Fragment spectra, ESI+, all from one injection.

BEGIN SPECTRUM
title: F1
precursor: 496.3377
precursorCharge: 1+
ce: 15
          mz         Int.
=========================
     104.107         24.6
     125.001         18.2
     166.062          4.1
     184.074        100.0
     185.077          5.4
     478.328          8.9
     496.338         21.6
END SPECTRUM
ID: Fragments are those of a lysophosphatidylcholine. Mass fits LPC 16:0, C24H50NO7P, as [M+H]+. It comes off at 206 s.

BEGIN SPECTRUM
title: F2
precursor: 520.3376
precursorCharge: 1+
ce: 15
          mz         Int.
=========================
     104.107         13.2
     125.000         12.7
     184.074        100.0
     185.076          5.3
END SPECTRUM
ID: Fragment formulas: 184.074 C5H15NO4P+, 125.000 C2H6O4P+, 104.107 C5H14NO+. Level 3: LPC 18:2 | C26H50NO7P | [M+H]+. It comes off at 206 s.

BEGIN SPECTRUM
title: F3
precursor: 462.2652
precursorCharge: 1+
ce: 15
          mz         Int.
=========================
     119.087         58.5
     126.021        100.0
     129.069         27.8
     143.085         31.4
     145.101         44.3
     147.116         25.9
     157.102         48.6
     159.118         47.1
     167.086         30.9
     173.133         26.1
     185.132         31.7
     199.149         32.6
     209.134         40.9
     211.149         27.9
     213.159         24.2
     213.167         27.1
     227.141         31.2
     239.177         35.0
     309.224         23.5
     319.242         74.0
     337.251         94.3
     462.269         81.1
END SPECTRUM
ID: Assigned ions: 337.251 C24H33O+, 319.242 C24H31+, 126.021 C2H8NO3S+. Ion formula probably C26H40NO4S+. It comes off at 208 s.

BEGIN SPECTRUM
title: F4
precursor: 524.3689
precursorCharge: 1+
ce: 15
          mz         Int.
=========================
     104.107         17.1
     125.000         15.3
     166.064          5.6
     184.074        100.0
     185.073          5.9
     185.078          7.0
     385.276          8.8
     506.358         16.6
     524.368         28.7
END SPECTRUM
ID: Fragments: 506.358 C26H53NO6P+, 184.074 C5H15NO4P+, 104.107 C5H14NO+. [M+H]+ of LPC 18:0, C26H54NO7P (rule-based lipid annotation). It comes off at 209 s.

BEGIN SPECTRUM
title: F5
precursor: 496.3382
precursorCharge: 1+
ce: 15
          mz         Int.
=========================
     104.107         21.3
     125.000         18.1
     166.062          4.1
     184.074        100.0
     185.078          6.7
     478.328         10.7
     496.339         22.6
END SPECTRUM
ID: Lipid: LPC 16:0 (C24H50NO7P, [M+H]+). It comes off at 221 s.

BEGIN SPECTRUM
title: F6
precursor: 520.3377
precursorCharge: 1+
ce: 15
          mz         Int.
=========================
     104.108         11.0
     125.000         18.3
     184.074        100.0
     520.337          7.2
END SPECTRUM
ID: Fragment formulas: 184.074 C5H15NO4P+, 125.000 C2H6O4P+, 104.108 C5H14NO+. Lipid: LPC 18:2 (C26H50NO7P, [M+H]+). It comes off at 223 s.

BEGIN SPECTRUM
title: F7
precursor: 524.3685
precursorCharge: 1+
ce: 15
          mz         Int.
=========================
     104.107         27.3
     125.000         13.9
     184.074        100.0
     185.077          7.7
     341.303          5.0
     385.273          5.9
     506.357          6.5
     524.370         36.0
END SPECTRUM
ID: Fragments: 385.273 C18H42O6P+, 184.074 C5H15NO4P+, 125.000 C2H6O4P+, 104.107 C5H14NO+. Lipid: LPC 18:0 (C26H54NO7P, [M+H]+). It comes off at 226 s.

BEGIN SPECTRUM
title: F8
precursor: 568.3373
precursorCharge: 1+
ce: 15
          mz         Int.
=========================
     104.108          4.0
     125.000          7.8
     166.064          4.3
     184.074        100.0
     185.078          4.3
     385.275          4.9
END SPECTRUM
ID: LPC 22:6, C30H50NO7P, [M+H]+; lysophosphatidylcholine by its class-specific fragments. It comes off at 229 s.

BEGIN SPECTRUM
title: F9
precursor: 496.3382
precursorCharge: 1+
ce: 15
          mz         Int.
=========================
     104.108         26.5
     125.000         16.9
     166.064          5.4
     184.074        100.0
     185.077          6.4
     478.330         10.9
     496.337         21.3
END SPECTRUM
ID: lysophosphatidylcholine; LPC 16:0; C24H50NO7P; [M+H]+. Branching and the place of the chain on the backbone are not determined. It comes off at 238 s.

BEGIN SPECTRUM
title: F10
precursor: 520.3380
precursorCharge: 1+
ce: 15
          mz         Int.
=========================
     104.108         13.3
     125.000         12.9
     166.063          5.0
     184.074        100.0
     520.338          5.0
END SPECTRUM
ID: Fragments: 184.074 C5H15NO4P+, 166.063 C5H13NO3P+, 125.000 C2H6O4P+, 104.108 C5H14NO+. lysophosphatidylcholine; LPC 18:2; C26H50NO7P; [M+H]+. It comes off at 240 s.

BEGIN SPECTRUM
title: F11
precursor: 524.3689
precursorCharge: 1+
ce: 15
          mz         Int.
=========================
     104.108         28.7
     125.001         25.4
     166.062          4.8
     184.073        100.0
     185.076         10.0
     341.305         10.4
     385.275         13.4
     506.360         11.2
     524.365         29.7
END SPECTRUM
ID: lysophosphatidylcholine; LPC 18:0; C26H54NO7P; [M+H]+. The spectrum gives chain length, not branching or attachment site. It comes off at 244 s.

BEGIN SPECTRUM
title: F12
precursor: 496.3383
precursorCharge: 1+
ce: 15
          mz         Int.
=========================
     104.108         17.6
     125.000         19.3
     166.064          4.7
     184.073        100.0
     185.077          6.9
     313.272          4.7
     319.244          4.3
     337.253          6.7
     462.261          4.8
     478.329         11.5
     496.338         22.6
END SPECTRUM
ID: LPC 16:0, C24H50NO7P, [M+H]+; lysophosphatidylcholine by its class-specific fragments. It comes off at 255 s.

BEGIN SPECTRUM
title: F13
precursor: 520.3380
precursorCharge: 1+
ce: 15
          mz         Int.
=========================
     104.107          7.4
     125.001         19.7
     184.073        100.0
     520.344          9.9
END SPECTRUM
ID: Fragment formulas: 184.073 C5H15NO4P+, 125.001 C2H6O4P+, 104.107 C5H14NO+. [M+H]+ of LPC 18:2, C26H50NO7P (rule-based lipid annotation). It comes off at 257 s.

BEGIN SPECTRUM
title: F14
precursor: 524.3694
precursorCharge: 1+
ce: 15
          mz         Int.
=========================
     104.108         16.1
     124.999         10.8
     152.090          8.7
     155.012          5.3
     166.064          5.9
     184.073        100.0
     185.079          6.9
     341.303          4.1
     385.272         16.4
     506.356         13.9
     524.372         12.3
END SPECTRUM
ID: LPC 18:0, C26H54NO7P, [M+H]+; lysophosphatidylcholine by its class-specific fragments. It comes off at 261 s.

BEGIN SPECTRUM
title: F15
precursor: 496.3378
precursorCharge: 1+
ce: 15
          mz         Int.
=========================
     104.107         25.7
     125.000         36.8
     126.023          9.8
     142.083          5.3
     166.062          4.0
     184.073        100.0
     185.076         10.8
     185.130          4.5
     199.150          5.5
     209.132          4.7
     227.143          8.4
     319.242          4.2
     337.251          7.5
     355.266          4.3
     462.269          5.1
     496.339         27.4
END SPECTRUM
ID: Main product ions: 184.073 C5H15NO4P+, 125.000 C2H6O4P+. Fragments are those of a lysophosphatidylcholine. Mass fits LPC 16:0, C24H50NO7P, as [M+H]+. Branching and the place of the chain on the backbone are not determined. It comes off at 273 s.

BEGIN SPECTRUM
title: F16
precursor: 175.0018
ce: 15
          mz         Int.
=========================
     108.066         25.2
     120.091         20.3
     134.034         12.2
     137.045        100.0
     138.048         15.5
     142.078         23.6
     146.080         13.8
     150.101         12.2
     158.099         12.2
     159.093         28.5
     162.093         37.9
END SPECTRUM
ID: Unassigned. It comes off at 280 s.

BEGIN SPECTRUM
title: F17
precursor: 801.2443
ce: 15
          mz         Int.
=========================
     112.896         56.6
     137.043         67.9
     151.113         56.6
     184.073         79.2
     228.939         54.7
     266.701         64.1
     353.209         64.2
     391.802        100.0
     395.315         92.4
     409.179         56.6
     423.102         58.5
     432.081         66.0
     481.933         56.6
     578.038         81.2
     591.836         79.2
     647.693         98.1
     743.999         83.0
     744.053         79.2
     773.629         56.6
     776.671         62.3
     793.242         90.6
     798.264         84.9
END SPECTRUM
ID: No confident match or formula. It comes off at 285 s.

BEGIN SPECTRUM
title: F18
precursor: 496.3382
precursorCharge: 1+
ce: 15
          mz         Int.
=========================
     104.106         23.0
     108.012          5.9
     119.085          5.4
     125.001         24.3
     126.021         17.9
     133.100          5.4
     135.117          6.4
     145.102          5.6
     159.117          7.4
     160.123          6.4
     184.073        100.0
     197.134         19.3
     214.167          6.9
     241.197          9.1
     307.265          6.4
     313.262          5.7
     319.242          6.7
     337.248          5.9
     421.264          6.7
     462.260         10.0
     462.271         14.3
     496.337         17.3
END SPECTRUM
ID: Fragment formulas: 197.134 C15H17+, 184.073 C5H15NO4P+, 125.001 C2H6O4P+, 104.106 C5H14NO+. [M+H]+ of LPC 16:0, C24H50NO7P (rule-based lipid annotation). It comes off at 289 s.

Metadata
Acquired on: Waters SYNAPT G2-S
